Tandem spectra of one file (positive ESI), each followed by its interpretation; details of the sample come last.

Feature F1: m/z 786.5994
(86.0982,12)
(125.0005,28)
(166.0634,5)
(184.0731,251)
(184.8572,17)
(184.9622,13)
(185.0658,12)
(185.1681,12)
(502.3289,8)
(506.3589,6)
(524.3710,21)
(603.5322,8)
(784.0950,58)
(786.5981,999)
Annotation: Level 3: PC 36:2 | C44H84NO8P | [M+H]+. It comes off at 414 s.
Assigned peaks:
  786.5981: precursor
  524.3710: C26H55NO7P+
  184.0731: C5H15NO4P+
  125.0005: C2H6O4P+

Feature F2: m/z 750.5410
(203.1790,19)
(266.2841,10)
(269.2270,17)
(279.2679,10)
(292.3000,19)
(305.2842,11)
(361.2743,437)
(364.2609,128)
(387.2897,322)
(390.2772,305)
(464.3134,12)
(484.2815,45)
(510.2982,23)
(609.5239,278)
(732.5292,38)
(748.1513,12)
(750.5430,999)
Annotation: C43H77NO7P+; most likely C43H76NO7P as [M+H]+. No structure assigned. Class: Glycerophospholipids. Confidence 0.99. It comes off at 407 s.
Assigned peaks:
  750.5430: precursor
  732.5292: C43H75NO6P+ loss of H2O
  609.5239: C41H69O3+
  510.2982: C27H45NO6P+
  484.2815: C25H43NO6P+
  387.2897: C25H39O3+
  364.2609: C18H39NO4P+
  361.2743: C23H37O3+
  292.3000: C20H38N+
  203.1790: C15H23+

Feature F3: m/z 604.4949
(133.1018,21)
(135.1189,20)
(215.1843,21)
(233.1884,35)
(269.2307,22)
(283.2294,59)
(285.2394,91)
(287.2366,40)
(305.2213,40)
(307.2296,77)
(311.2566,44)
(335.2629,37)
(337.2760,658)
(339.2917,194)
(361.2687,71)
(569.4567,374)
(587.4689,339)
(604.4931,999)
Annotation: Composition C37H66NO5+; not identified further. Class: Glycerolipids. Confidence 1.00. It comes off at 396 s.
Assigned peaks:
  604.4931: precursor
  587.4689: C37H63O5+ loss of NH3
  569.4567: C37H61O4+ loss of H2O + NH3
  337.2760: C21H37O3+
  311.2566: C19H35O3+
  307.2296: C22H29N+•
  287.2366: C20H31O+

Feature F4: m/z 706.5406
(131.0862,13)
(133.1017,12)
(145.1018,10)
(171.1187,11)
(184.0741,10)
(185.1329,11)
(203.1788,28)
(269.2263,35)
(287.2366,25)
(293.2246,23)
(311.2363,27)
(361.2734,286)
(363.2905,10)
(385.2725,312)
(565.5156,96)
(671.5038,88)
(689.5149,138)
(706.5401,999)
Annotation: Tentative composition C45H72NO5+. It comes off at 425 s.
Assigned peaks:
  706.5401: precursor
  689.5149: C45H69O5+ loss of NH3
  671.5038: C45H67O4+ loss of H2O + NH3
  385.2725: C25H37O3+
  361.2734: C23H37O3+
  311.2363: C22H31O+
  287.2366: C20H31O+
  269.2263: C20H29+
  203.1788: C15H23+
  131.0862: C10H11+

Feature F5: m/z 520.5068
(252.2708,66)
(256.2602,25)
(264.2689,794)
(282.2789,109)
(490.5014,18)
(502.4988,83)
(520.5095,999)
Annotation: Composition C34H66NO2+; not identified further. Confidence 1.00. It comes off at 411 s.
Assigned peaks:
  520.5095: precursor
  502.4988: C34H64NO+ loss of H2O
  282.2789: C18H36NO+
  264.2689: C18H34N+

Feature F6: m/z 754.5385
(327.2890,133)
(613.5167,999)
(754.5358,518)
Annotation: Composition C42H77NO8P+; not identified further. Class: Glycerophospholipids. Confidence 1.00. It comes off at 399 s.
Assigned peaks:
  754.5358: precursor
  613.5167: C40H69O4+
  327.2890: C20H39O3+

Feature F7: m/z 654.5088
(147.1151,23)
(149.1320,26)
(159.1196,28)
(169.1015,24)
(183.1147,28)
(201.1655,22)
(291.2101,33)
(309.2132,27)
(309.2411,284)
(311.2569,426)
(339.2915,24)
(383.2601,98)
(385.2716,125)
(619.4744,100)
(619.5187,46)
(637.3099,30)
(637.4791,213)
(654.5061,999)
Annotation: Head-group and chain ions give diacylglycerol: DG 16:2_22:6, C41H64O5, [M+NH4]+. Double-bond positions are not determined. It comes off at 398 s.
Assigned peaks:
  654.5061: precursor
  637.4791: C41H65O5+ loss of NH3
  619.4744: C41H63O4+ loss of H2O + NH3
  385.2716: C25H37O3+
  383.2601: C25H35O3+
  311.2569: C19H35O3+
  309.2411: C19H33O3+
  291.2101: C22H27+
  169.1015: C13H13+
  149.1320: C11H17+

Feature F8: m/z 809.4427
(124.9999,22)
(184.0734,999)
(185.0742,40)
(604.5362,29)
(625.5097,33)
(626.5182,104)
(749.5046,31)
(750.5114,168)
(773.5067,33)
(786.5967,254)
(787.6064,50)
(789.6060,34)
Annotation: No annotation. It comes off at 412 s.

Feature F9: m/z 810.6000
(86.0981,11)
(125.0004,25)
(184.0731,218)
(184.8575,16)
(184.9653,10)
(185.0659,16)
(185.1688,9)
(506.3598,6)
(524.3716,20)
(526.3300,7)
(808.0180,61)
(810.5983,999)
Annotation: PC 38:4, C46H84NO8P, [M+H]+; phosphatidylcholine by its class-specific fragments. It comes off at 412 s.
Assigned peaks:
  810.5983: precursor
  524.3716: C26H55NO7P+
  184.0731: C5H15NO4P+
  125.0004: C2H6O4P+

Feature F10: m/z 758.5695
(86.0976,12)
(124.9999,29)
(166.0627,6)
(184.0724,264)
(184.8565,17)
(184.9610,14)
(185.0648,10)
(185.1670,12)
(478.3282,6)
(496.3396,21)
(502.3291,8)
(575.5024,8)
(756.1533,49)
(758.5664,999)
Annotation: Lipid: PC 34:2 (C42H80NO8P, [M+H]+). Only the total of carbons and double bonds is known. It comes off at 379 s.
Assigned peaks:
  758.5664: precursor
  496.3396: C24H51NO7P+
  184.0724: C5H15NO4P+
  124.9999: C2H6O4P+

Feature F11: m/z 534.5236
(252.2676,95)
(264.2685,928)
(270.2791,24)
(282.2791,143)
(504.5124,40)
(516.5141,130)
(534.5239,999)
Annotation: Composition C35H68NO2+; not identified further. Confidence 1.00. It comes off at 426 s.
Assigned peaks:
  534.5239: precursor
  516.5141: C35H66NO+ loss of H2O
  504.5124: C34H66NO+ loss of CH2O
  282.2791: C18H36NO+
  264.2685: C18H34N+
  252.2676: C17H34N+

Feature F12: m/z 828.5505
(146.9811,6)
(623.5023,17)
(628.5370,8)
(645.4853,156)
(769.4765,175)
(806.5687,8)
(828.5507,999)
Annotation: C46H80NNaO8P+; most likely C46H80NO8P as [M+Na]+. No structure assigned. Class: Glycerophospholipids. Confidence 0.92. It comes off at 367 s.
Assigned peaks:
  828.5507: precursor
  769.4765: C43H71NaO8P+ loss of C3H9N

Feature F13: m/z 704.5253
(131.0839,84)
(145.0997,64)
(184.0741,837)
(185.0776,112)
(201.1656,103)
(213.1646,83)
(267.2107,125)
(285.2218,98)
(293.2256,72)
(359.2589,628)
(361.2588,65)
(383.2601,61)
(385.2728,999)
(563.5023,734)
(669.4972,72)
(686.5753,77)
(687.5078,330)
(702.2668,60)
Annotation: Level 4: C38H75NO8P+. It comes off at 398 s.
Assigned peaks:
  563.5023: C36H67O4+
  383.2601: C25H35O3+
  359.2589: C23H35O3+
  285.2218: C20H29O+
  267.2107: C20H27+
  213.1646: C16H21+
  184.0741: C5H15NO4P+

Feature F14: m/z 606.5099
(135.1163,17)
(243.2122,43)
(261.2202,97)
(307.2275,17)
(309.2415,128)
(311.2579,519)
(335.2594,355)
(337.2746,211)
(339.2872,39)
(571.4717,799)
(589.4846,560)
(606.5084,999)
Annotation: DG 34:4, C37H64O5, [M+NH4]+; diacylglycerol by its class-specific fragments. It comes off at 408 s.
Assigned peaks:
  606.5084: precursor
  589.4846: C37H65O5+ loss of NH3
  571.4717: C37H63O4+ loss of H2O + NH3
  337.2746: C21H37O3+
  335.2594: C21H35O3+
  311.2579: C19H35O3+
  309.2415: C19H33O3+
  261.2202: C18H29O+
  243.2122: C18H27+

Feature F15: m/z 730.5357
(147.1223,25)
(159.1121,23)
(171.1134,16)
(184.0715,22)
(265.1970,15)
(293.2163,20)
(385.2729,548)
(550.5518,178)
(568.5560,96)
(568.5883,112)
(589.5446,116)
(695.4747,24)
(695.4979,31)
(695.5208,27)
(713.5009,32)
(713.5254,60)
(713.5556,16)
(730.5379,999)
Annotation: Level 3: DG 22:6_22:6 | C47H68O5 | [M+NH4]+. It comes off at 419 s.
Assigned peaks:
  730.5379: precursor
  385.2729: C25H37O3+

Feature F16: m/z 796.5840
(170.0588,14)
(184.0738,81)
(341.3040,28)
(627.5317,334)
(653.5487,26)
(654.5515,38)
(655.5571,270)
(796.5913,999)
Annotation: Composition C45H83NO8P+; not identified further. Confidence 0.94. It comes off at 420 s.
Assigned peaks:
  796.5913: precursor
  627.5317: C41H71O4+
  341.3040: C21H41O3+
  184.0738: C5H15NO4P+
  170.0588: C4H13NO4P+

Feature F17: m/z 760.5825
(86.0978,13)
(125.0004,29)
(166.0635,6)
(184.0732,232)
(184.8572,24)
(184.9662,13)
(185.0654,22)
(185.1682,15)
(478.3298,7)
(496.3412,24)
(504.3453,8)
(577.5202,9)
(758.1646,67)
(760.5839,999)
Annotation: phosphatidylcholine; PC 34:1; C42H82NO8P; [M+H]+. It comes off at 402 s.
Assigned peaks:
  760.5839: precursor
  496.3412: C24H51NO7P+
  184.0732: C5H15NO4P+
  125.0004: C2H6O4P+

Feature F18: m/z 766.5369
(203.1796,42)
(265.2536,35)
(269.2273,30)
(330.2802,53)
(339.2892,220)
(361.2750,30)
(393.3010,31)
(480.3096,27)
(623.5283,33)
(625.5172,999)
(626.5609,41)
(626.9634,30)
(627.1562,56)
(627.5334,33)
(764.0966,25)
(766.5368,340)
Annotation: [M+H]+ of PE 38:5, C43H76NO8P (rule-based lipid annotation). Sum composition; the individual chains are not resolved. It comes off at 389 s.
Assigned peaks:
  766.5368: precursor
  339.2892: C21H39O3+
  330.2802: C22H36NO+
  203.1796: C15H23+

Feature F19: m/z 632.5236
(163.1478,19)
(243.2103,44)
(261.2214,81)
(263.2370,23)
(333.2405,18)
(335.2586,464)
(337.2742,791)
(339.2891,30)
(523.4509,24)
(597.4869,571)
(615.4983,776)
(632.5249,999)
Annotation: DG 18:2_18:3, C39H66O5, [M+NH4]+; diacylglycerol by its class-specific fragments. It comes off at 416 s.
Assigned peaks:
  632.5249: precursor
  615.4983: C39H67O5+ loss of NH3
  597.4869: C39H65O4+ loss of H2O + NH3
  337.2742: C21H37O3+
  335.2586: C21H35O3+
  261.2214: C18H29O+
  243.2103: C18H27+

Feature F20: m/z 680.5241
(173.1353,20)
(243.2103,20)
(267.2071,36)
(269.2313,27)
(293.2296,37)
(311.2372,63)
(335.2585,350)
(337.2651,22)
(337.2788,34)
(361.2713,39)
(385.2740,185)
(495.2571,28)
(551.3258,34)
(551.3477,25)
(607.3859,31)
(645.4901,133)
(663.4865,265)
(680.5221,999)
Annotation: Composition C43H70NO5+; not identified further. Confidence 0.99. It comes off at 409 s.
Assigned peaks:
  680.5221: precursor
  645.4901: C43H65O4+ loss of H2O + NH3
  385.2740: C25H37O3+
  335.2585: C21H35O3+
  311.2372: C22H31O+
  243.2103: C18H27+

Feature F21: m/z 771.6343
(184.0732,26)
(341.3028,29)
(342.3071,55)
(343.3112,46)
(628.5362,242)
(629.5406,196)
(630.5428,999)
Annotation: No confident match or formula. It comes off at 417 s.

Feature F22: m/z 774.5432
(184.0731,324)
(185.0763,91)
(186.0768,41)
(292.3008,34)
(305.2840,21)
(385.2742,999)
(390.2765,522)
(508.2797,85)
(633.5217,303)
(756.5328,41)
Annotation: Composition C45H77NO7P+; not identified further. Class: Glycerophospholipids. Confidence 1.00. It comes off at 399 s.
Assigned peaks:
  756.5328: C45H75NO6P+ loss of H2O
  508.2797: C27H43NO6P+
  390.2765: C20H41NO4P+
  385.2742: C25H37O3+
  184.0731: C5H15NO4P+

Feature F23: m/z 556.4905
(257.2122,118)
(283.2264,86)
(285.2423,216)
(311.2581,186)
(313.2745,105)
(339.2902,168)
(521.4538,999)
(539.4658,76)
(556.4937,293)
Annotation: Fragments are those of a diacylglycerol. Mass fits DG 30:1, C33H62O5, as [M+NH4]+. It comes off at 413 s.
Assigned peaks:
  556.4937: precursor
  539.4658: C33H63O5+ loss of NH3
  521.4538: C33H61O4+ loss of H2O + NH3
  339.2902: C21H39O3+
  313.2745: C19H37O3+
  311.2581: C19H35O3+
  285.2423: C17H33O3+
  283.2264: C17H31O3+
  257.2122: C15H29O3+

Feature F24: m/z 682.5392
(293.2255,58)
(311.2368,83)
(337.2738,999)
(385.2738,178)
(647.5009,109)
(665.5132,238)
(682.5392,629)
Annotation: Lipid: DG 18:2_22:6 (C43H68O5, [M+NH4]+). It comes off at 424 s.
Assigned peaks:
  682.5392: precursor
  665.5132: C43H69O5+ loss of NH3
  647.5009: C43H67O4+ loss of H2O + NH3
  385.2738: C25H37O3+
  337.2738: C21H37O3+
  311.2368: C22H31O+
  293.2255: C22H29+

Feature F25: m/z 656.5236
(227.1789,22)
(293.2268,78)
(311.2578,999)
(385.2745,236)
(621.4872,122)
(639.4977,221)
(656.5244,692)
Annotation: Fragments are those of a diacylglycerol. Mass fits DG 16:1_22:6, C41H66O5, as [M+NH4]+. It comes off at 418 s.
Assigned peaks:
  656.5244: precursor
  639.4977: C41H67O5+ loss of NH3
  621.4872: C41H65O4+ loss of H2O + NH3
  385.2745: C25H37O3+
  311.2578: C19H35O3+
  293.2268: C22H29+

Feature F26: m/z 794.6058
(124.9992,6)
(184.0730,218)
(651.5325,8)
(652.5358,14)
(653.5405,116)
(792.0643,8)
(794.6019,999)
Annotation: Level 3: PC O-38:5 | C46H84NO7P | [M+H]+. Sum composition; the individual chains are not resolved. It comes off at 405 s.
Assigned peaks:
  794.6019: precursor
  184.0730: C5H15NO4P+

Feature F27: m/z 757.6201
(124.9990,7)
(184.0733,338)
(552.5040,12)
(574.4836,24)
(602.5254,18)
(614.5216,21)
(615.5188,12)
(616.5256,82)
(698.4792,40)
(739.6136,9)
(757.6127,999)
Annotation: Level 3: SM 38:2;O2 | C43H85N2O6P | [M+H]+. Only the total of carbons and double bonds is known. It comes off at 399 s.
Assigned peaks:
  602.5254: C35H73NO4P+
  184.0733: C5H15NO4P+

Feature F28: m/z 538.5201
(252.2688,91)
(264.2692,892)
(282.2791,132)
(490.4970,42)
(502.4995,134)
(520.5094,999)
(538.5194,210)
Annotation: Fragments are those of a ceramide. Mass fits Cer 18:1;O2/16:0, C34H67NO3, as [M+H]+. It comes off at 408 s.
Assigned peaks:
  538.5194: precursor
  520.5094: C34H66NO2+ loss of H2O
  502.4995: C34H64NO+ loss of 2 H2O
  490.4970: C33H64NO+ loss of CH4O2
  282.2791: C18H36NO+
  264.2692: C18H34N+
  252.2688: C17H34N+

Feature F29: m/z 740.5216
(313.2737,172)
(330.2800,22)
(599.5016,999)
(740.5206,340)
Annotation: [M+H]+ of PE 36:4, C41H74NO8P (rule-based lipid annotation). It comes off at 387 s.
Assigned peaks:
  740.5206: precursor
  599.5016: C39H67O4+
  313.2737: C19H37O3+

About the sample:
Run type: pooled QC
Method: QTOF positive mode
Title: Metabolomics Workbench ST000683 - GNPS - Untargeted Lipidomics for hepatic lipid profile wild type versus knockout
